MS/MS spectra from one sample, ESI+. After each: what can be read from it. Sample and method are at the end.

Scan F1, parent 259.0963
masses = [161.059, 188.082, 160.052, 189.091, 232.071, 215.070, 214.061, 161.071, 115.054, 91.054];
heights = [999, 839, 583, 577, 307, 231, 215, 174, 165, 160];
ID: The ion is C15H15O4+. Collision energy 27.5.
Fragment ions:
  91.054 C7H7+
  115.054 C9H7+
  160.052 C10H8O2+•
  161.059 C10H9O2+ loss of C5H6O2
  189.091 C12H13O2+ loss of C3H2O2
  215.070 C13H11O3+ loss of C2H4O

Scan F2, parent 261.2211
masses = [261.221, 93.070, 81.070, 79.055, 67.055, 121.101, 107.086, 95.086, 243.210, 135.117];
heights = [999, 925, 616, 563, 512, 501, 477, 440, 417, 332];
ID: The ion is C18H29O+. Collision energy 27.5.
Fragment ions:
  67.055 C5H7+
  79.055 C6H7+
  81.070 C6H9+
  93.070 C7H9+
  95.086 C7H11+
  107.086 C8H11+
  121.101 C9H13+
  135.117 C10H15+
  243.210 C18H27+ loss of H2O
  261.221 precursor

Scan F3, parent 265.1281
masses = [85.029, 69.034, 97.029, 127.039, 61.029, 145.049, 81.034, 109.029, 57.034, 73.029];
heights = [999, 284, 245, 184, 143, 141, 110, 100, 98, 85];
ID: Ion C11H21O7+, likely [M+H]+ of C11H20O7; structure open. Collision energy 27.5.
Fragment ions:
  57.034 C3H5O+
  61.029 C2H5O2+
  69.034 C4H5O+
  73.029 C3H5O2+
  81.034 C5H5O+
  85.029 C4H5O2+
  97.029 C5H5O2+
  109.029 C6H5O2+
  127.039 C6H7O3+
  145.049 C6H9O4+

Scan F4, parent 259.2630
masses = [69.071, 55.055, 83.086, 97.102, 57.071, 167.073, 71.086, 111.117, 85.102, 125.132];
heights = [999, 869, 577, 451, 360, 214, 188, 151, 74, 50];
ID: Ion C16H35O2+, likely [M+H]+ of C16H34O2; structure open. Collision energy 27.5.
Fragment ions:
  55.055 C4H7+
  57.071 C4H9+
  69.071 C5H9+
  71.086 C5H11+
  83.086 C6H11+
  85.102 C6H13+
  97.102 C7H13+
  111.117 C8H15+
  125.132 C9H17+

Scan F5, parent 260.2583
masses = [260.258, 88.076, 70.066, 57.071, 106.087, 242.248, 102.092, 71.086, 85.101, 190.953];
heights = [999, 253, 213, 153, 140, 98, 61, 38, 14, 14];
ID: The ion is C15H34NO2+. Likely class: Fatty Acyls. Collision energy 27.5.
Fragment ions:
  57.071 C4H9+
  71.086 C5H11+
  85.101 C6H13+
  242.248 C15H32NO+ loss of H2O
  260.258 precursor

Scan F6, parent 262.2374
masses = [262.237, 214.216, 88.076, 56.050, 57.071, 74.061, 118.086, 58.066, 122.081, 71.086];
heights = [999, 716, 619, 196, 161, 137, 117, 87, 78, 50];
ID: The ion is C14H32NO3+. Collision energy 27.5.
Fragment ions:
  56.050 C3H6N+
  57.071 C4H9+
  58.066 C3H8N+
  71.086 C5H11+
  74.061 C3H8NO+
  88.076 C4H10NO+
  118.086 C5H12NO2+
  122.081 C4H12NO3+
  214.216 C13H28NO+ loss of CH4O2
  262.237 precursor

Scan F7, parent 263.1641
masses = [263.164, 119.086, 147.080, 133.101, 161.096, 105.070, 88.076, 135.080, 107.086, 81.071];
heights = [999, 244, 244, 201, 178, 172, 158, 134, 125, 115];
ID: The ion is C16H23O3+. Collision energy 27.5.
Fragment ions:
  81.071 C6H9+
  105.070 C8H9+
  107.086 C8H11+
  119.086 C9H11+
  133.101 C10H13+
  135.080 C9H11O+
  147.080 C10H11O+
  161.096 C11H13O+
  263.164 precursor

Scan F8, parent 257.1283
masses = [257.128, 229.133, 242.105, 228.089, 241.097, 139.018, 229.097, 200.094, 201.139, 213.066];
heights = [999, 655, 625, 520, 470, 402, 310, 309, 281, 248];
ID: The ion is C15H17N2O2+. Collision energy 27.5.
Fragment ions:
  200.094 C12H12N2O+•
  201.139 C13H17N2+ loss of C2O2
  213.066 C12H9N2O2+ loss of C3H8
  228.089 C13H12N2O2+•
  229.097 C13H13N2O2+ loss of C2H4
  229.133 C14H17N2O+ loss of CO
  241.097 C14H13N2O2+ loss of CH4
  242.105 C14H14N2O2+•
  257.128 precursor

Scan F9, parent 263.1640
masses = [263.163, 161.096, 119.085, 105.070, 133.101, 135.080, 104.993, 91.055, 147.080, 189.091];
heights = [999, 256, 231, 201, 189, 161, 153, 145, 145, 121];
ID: The ion is C16H23O3+. Collision energy 27.5.
Fragment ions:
  91.055 C7H7+
  105.070 C8H9+
  119.085 C9H11+
  133.101 C10H13+
  135.080 C9H11O+
  147.080 C10H11O+
  161.096 C11H13O+
  189.091 C12H13O2+ loss of C4H10O
  263.163 precursor

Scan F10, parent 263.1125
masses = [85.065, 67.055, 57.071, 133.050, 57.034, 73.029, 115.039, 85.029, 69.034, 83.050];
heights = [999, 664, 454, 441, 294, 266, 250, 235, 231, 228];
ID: The ion is C11H19O7+. Collision energy 27.5.
Fragment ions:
  57.034 C3H5O+
  57.071 C4H9+
  67.055 C5H7+
  69.034 C4H5O+
  73.029 C3H5O2+
  83.050 C5H7O+
  85.029 C4H5O2+
  85.065 C5H9O+
  115.039 C5H7O3+
  133.050 C5H9O4+

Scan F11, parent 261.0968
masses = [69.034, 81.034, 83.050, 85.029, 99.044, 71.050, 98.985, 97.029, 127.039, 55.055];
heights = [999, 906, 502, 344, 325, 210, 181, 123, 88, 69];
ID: The ion is C11H17O7+. Collision energy 27.5.
Fragment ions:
  55.055 C4H7+
  69.034 C4H5O+
  71.050 C4H7O+
  81.034 C5H5O+
  83.050 C5H7O+
  85.029 C4H5O2+
  97.029 C5H5O2+
  99.044 C5H7O2+
  127.039 C6H7O3+

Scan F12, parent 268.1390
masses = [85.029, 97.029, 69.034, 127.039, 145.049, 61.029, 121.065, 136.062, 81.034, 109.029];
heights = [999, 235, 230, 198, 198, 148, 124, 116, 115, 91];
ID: Ion C10H22NO7+, likely [M+NH4]+ of C10H18O7; structure open. Collision energy 27.5.
Structure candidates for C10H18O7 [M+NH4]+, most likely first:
  C=CC(CO)OC1OC(CO)C(O)C(O)C1O 0.08
  CC(C)C(=O)OC1OC(CO)C(O)C(O)C1O (in silico) 0.06
  CCCC(=O)OC1OC(CO)C(O)C(O)C1O (in silico) 0.04
  something else 0.82
Fragment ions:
  61.029 C2H5O2+
  69.034 C4H5O+
  81.034 C5H5O+
  85.029 C4H5O2+
  97.029 C5H5O2+
  109.029 C6H5O2+
  121.065 C8H9O+
  127.039 C6H7O3+
  145.049 C6H9O4+

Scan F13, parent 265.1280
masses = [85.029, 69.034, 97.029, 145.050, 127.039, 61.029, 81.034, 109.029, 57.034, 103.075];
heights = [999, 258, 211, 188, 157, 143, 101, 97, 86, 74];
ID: Ion C11H21O7+, likely [M+H]+ of C11H20O7; structure open. Collision energy 27.5.
Fragment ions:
  57.034 C3H5O+
  61.029 C2H5O2+
  69.034 C4H5O+
  81.034 C5H5O+
  85.029 C4H5O2+
  97.029 C5H5O2+
  103.075 C5H11O2+
  109.029 C6H5O2+
  127.039 C6H7O3+
  145.050 C6H9O4+

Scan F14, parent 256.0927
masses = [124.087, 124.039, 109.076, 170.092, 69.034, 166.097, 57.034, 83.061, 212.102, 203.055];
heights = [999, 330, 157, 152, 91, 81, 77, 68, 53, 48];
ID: Ion C10H14N3O5+, likely [M+H]+ of C10H13N3O5; structure open. Collision energy 27.5.
Structure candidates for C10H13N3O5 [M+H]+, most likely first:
  Cn1cnc(CC(NC(=O)CC(=O)O)C(=O)O)c1 (in silico) 0.11
  Cn1cncc1CC(NC(=O)CC(=O)O)C(=O)O (in silico) 0.10
  something else 0.79
Fragment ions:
  57.034 C3H5O+
  69.034 C4H5O+
  83.061 C4H7N2+
  109.076 C6H9N2+
  124.039 C6H6NO2+
  124.087 C6H10N3+
  166.097 C8H12N3O+ loss of C2H2O4
  170.092 C7H12N3O2+ loss of C3H2O3
  212.102 C9H14N3O3+ loss of CO2

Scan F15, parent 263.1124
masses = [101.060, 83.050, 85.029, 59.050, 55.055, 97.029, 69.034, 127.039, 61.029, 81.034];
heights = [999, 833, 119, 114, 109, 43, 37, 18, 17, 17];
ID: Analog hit: Torachrysone 8-O-Glucoside | COc1cc(OC2OC(CO)C(O)C(O)C2O)c2c(O)c(C(C)=O)c(C)cc2c1 | [M+H]+ | delta -146.0368 | -C9H6O2. Ion C11H19O7+, neutral C11H18O7. The formula is firmer than the structure. Collision energy 27.5.
Fragment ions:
  55.055 C4H7+
  59.050 C3H7O+
  61.029 C2H5O2+
  69.034 C4H5O+
  81.034 C5H5O+
  83.050 C5H7O+
  85.029 C4H5O2+
  97.029 C5H5O2+
  101.060 C5H9O2+
  127.039 C6H7O3+

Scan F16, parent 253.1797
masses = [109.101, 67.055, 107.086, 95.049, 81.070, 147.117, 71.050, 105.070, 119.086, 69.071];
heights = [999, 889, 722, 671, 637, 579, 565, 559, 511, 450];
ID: The ion is C15H25O3+. Collision energy 27.5.
Fragment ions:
  67.055 C5H7+
  69.071 C5H9+
  71.050 C4H7O+
  81.070 C6H9+
  95.049 C6H7O+
  105.070 C8H9+
  107.086 C8H11+
  109.101 C8H13+
  119.086 C9H11+
  147.117 C11H15+

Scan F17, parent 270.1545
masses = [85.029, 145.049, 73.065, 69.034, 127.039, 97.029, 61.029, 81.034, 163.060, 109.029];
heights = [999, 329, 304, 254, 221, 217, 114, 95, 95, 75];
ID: Ion C10H24NO7+, likely [M+NH4]+ of C10H20O7; structure open. Collision energy 27.5.
Structure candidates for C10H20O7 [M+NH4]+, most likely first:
  2,3-Butanediol glucoside, CC(O)C(C)OC1OC(CO)C(O)C(O)C1O 0.08
  2-(3-hydroxybutoxy)-6-(hydroxymethyl)oxane-3,4,5-triol, CC(O)CCOC1OC(CO)C(O)C(O)C1O 0.05
  something else 0.87
Fragment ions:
  61.029 C2H5O2+
  69.034 C4H5O+
  73.065 C4H9O+
  81.034 C5H5O+
  85.029 C4H5O2+
  97.029 C5H5O2+
  109.029 C6H5O2+
  127.039 C6H7O3+
  145.049 C6H9O4+

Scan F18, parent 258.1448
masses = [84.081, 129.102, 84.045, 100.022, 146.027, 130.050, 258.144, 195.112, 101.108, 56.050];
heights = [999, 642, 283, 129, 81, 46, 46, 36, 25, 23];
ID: The ion is C11H20N3O4+. Collision energy 27.5.
Fragment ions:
  84.045 C4H6NO+
  84.081 C5H10N+
  129.102 C6H13N2O+
  130.050 C5H8NO3+
  258.144 precursor

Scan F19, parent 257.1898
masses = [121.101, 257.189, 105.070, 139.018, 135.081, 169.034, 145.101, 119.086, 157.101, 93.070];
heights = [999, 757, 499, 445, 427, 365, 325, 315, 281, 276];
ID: The ion is C18H25O+. Likely class: Prenol lipids. Collision energy 27.5.
Fragment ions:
  93.070 C7H9+
  105.070 C8H9+
  119.086 C9H11+
  121.101 C9H13+
  135.081 C9H11O+
  145.101 C11H13+
  157.101 C12H13+
  257.189 precursor

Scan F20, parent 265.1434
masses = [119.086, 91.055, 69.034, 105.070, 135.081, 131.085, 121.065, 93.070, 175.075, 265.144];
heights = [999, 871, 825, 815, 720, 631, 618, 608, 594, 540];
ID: The ion is C15H21O4+. Collision energy 27.5.
Fragment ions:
  69.034 C4H5O+
  91.055 C7H7+
  93.070 C7H9+
  105.070 C8H9+
  119.086 C9H11+
  121.065 C8H9O+
  131.085 C10H11+
  135.081 C9H11O+
  175.075 C11H11O2+ loss of C4H10O2
  265.144 precursor

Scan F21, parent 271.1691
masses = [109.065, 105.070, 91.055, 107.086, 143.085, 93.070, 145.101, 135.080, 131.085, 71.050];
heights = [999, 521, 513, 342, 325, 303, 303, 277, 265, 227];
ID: The ion is C18H23O2+. Collision energy 27.5.
Structure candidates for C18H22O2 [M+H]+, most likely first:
  6,11-dimethylhexadeca-3,5,7,9,11,13-hexaene-2,15-dione, CC(=O)C=CC=C(C)C=CC=CC(C)=CC=CC(C)=O 0.29
  octadeca-3,15-dien-8,10-diyne-2,17-dione, CC(=O)C=CCCCC#CC#CCCCC=CC(C)=O 0.11
  something else 0.60
Fragment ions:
  71.050 C4H7O+
  91.055 C7H7+
  93.070 C7H9+
  105.070 C8H9+
  107.086 C8H11+
  109.065 C7H9O+
  131.085 C10H11+
  135.080 C9H11O+
  143.085 C11H11+
  145.101 C11H13+

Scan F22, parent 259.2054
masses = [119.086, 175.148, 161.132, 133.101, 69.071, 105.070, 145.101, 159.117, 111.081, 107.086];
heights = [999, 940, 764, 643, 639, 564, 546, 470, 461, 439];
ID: The ion is C18H27O+. Collision energy 27.5.
Fragment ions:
  69.071 C5H9+
  105.070 C8H9+
  107.086 C8H11+
  111.081 C7H11O+
  119.086 C9H11+
  133.101 C10H13+
  145.101 C11H13+
  159.117 C12H15+
  161.132 C12H17+ loss of C6H10O
  175.148 C13H19+ loss of C5H8O

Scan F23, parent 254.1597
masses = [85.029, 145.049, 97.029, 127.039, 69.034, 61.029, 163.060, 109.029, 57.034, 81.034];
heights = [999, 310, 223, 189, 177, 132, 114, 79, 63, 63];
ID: Ion C10H24NO6+, likely [M+NH4]+ of C10H20O6; structure open. Collision energy 27.5.
Structure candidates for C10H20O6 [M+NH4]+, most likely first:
  Butyl-a-glucopyranoside, CCCCOC1OC(CO)C(O)C(O)C1O 0.29
  2-butan-2-yloxy-6-(hydroxymethyl)oxane-3,4,5-triol, CCC(C)OC1OC(CO)C(O)C(O)C1O 0.09
  2-(hydroxymethyl)-6-(2-methylpropoxy)oxane-3,4,5-triol, CC(C)COC1OC(CO)C(O)C(O)C1O 0.07
  n-butyl-beta-d-fructopyranoside, CCCCOC1(CO)OCC(O)C(O)C1O 0.03
  something else 0.52
Fragment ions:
  57.034 C3H5O+
  61.029 C2H5O2+
  69.034 C4H5O+
  81.034 C5H5O+
  85.029 C4H5O2+
  97.029 C5H5O2+
  109.029 C6H5O2+
  127.039 C6H7O3+

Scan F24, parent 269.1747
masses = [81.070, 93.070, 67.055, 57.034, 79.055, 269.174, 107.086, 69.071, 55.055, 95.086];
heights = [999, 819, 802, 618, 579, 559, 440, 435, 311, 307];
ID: The ion is C15H25O4+. Collision energy 27.5.
Fragment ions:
  55.055 C4H7+
  57.034 C3H5O+
  67.055 C5H7+
  69.071 C5H9+
  79.055 C6H7+
  81.070 C6H9+
  93.070 C7H9+
  95.086 C7H11+
  107.086 C8H11+
  269.174 precursor

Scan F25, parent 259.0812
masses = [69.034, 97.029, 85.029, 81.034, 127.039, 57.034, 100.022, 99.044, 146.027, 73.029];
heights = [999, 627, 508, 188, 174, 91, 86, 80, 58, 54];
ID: The ion is C11H15O7+. Collision energy 27.5.
Fragment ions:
  57.034 C3H5O+
  69.034 C4H5O+
  73.029 C3H5O2+
  81.034 C5H5O+
  85.029 C4H5O2+
  97.029 C5H5O2+
  99.044 C5H7O2+
  127.039 C6H7O3+

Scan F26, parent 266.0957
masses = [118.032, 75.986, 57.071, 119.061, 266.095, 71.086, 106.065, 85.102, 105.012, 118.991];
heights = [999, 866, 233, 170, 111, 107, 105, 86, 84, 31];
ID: Ion formula probably C12H16N3O2S+. Collision energy 27.5.
Fragment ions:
  57.071 C4H9+
  71.086 C5H11+
  75.986 CH2NOS+
  85.102 C6H13+
  105.012 C2H5N2OS+
  106.065 C7H8N+
  118.032 C4H8NOS+
  119.061 C7H7N2+
  266.095 precursor

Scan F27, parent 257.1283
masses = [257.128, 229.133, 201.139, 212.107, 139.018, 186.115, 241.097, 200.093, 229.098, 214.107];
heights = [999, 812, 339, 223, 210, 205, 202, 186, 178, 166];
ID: The ion is C15H17N2O2+. Collision energy 27.5.
Fragment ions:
  186.115 C12H14N2+•
  201.139 C13H17N2+ loss of C2O2
  212.107 C14H14NO+ loss of CH3NO
  229.133 C14H17N2O+ loss of CO
  241.097 C14H13N2O2+ loss of CH4
  257.128 precursor

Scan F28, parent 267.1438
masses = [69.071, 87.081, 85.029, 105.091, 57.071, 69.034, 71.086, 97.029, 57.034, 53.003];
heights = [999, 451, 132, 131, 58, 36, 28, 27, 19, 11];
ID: Ion C11H23O7+, likely [M+H]+ of C11H22O7; structure open. Collision energy 27.5.
Fragment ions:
  57.071 C4H9+
  69.071 C5H9+
  85.029 C4H5O2+
  87.081 C5H11O+
  105.091 C5H13O2+

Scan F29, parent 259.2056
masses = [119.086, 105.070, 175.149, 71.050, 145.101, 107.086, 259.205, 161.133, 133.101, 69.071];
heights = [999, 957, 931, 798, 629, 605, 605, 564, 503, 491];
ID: The ion is C18H27O+. Collision energy 27.5.
Fragment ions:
  69.071 C5H9+
  71.050 C4H7O+
  105.070 C8H9+
  107.086 C8H11+
  119.086 C9H11+
  133.101 C10H13+
  145.101 C11H13+
  161.133 C12H17+ loss of C6H10O
  175.149 C13H19+ loss of C5H8O
  259.205 precursor

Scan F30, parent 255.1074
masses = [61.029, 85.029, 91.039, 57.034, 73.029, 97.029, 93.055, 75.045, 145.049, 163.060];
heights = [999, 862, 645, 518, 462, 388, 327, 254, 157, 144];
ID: Ion C9H19O8+, likely [M+H]+ of C9H18O8; structure open. Collision energy 27.5.
Structure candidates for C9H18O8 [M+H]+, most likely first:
  OCC(O)COC1OC(CO)C(O)C(O)C1O 0.45
  2-(alpha-galactosyl)glycerol, OCC(CO)OC1OC(CO)C(O)C(O)C1O 0.22
  OCC(CO)OC1(O)COC(CO)C(O)C1O 0.05
  something else 0.28
Fragment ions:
  57.034 C3H5O+
  61.029 C2H5O2+
  73.029 C3H5O2+
  75.045 C3H7O2+
  85.029 C4H5O2+
  91.039 C3H7O3+
  93.055 C3H9O3+
  97.029 C5H5O2+
  145.049 C6H9O4+
  163.060 C6H11O5+ loss of C3H8O3

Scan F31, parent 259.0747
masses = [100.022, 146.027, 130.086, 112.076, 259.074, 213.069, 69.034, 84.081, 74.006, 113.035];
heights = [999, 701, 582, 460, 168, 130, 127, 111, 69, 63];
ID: The ion is C10H15N2O4S+. Collision energy 27.5.
Fragment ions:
  69.034 C4H5O+
  74.006 C2H4NS+
  84.081 C5H10N+
  100.022 C4H6NS+
  112.076 C6H10NO+
  113.035 C4H5N2O2+
  130.086 C6H12NO2+
  146.027 C5H8NO2S+
  213.069 C9H13N2O2S+ loss of CH2O2
  259.074 precursor

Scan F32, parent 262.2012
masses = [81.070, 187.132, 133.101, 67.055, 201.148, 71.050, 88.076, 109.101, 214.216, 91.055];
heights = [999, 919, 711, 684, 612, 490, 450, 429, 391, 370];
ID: The ion is C13H28NO4+. Collision energy 27.5.
Fragment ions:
  67.055 C5H7+
  71.050 C4H7O+
  81.070 C6H9+
  91.055 C7H7+
  109.101 C8H13+
  133.101 C10H13+
  187.132 C10H19O3+ loss of C3H9NO
  201.148 C11H21O3+ loss of C2H7NO

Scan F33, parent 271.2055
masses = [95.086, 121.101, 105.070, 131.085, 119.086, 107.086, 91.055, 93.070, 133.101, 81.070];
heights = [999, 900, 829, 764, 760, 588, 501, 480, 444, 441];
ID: The ion is C19H27O+. Collision energy 27.5.
Fragment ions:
  81.070 C6H9+
  91.055 C7H7+
  93.070 C7H9+
  95.086 C7H11+
  105.070 C8H9+
  107.086 C8H11+
  119.086 C9H11+
  121.101 C9H13+
  131.085 C10H11+
  133.101 C10H13+

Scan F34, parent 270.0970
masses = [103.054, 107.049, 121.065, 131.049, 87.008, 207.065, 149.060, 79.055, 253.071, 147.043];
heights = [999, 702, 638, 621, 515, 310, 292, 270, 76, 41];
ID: The ion is C12H16NO6+. Collision energy 27.5.
Fragment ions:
  79.055 C6H7+
  87.008 C3H3O3+
  103.054 C8H7+
  107.049 C7H7O+
  121.065 C8H9O+
  131.049 C9H7O+
  149.060 C9H9O2+
  207.065 C11H11O4+ loss of CH5NO2
  253.071 C12H13O6+ loss of NH3

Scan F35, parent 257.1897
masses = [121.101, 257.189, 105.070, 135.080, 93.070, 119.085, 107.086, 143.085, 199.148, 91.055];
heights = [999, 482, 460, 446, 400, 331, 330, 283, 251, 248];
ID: The ion is C18H25O+. Collision energy 27.5.
Fragment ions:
  91.055 C7H7+
  93.070 C7H9+
  105.070 C8H9+
  107.086 C8H11+
  119.085 C9H11+
  121.101 C9H13+
  135.080 C9H11O+
  143.085 C11H11+
  199.148 C15H19+ loss of C3H6O
  257.189 precursor

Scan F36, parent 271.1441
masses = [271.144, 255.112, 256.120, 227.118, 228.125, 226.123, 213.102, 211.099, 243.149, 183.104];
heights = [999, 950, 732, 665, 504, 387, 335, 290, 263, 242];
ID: Ion C16H19N2O2+, likely [M+H]+ of C16H18N2O2; structure open. Collision energy 27.5.
Fragment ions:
  183.104 C13H13N+•
  211.099 C14H13NO+•
  213.102 C13H13N2O+ loss of C3H6O
  226.123 C15H16NO+ loss of CH3NO
  227.118 C14H15N2O+ loss of C2H4O
  228.125 C14H16N2O+•
  243.149 C15H19N2O+ loss of CO
  255.112 C15H15N2O2+ loss of CH4
  256.120 C15H16N2O2+•
  271.144 precursor

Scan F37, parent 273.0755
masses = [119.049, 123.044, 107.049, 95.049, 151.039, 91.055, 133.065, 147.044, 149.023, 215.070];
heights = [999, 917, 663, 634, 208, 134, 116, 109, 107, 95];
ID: Ion C15H13O5+, likely [M+H]+ of C15H12O5; structure open. Collision energy 27.5.
Structure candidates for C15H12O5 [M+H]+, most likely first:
  BIDD:ER0071, O=C1c2c(O)cc(O)cc2OCC1c1ccc(O)cc1 0.36
  something else 0.64
Fragment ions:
  91.055 C7H7+
  95.049 C6H7O+
  107.049 C7H7O+
  119.049 C8H7O+
  123.044 C7H7O2+
  133.065 C9H9O+
  147.044 C9H7O2+
  149.023 C8H5O3+
  151.039 C8H7O3+
  215.070 C13H11O3+ loss of C2H2O2

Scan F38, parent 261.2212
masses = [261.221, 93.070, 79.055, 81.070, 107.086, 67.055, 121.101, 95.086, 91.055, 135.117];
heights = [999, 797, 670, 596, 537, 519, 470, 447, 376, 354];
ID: The ion is C18H29O+. Collision energy 27.5.
Fragment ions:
  67.055 C5H7+
  79.055 C6H7+
  81.070 C6H9+
  91.055 C7H7+
  93.070 C7H9+
  95.086 C7H11+
  107.086 C8H11+
  121.101 C9H13+
  135.117 C10H15+
  261.221 precursor

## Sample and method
Organism listed for the study: Alsophila spinulosa
Instrument: Q Exactive
Project: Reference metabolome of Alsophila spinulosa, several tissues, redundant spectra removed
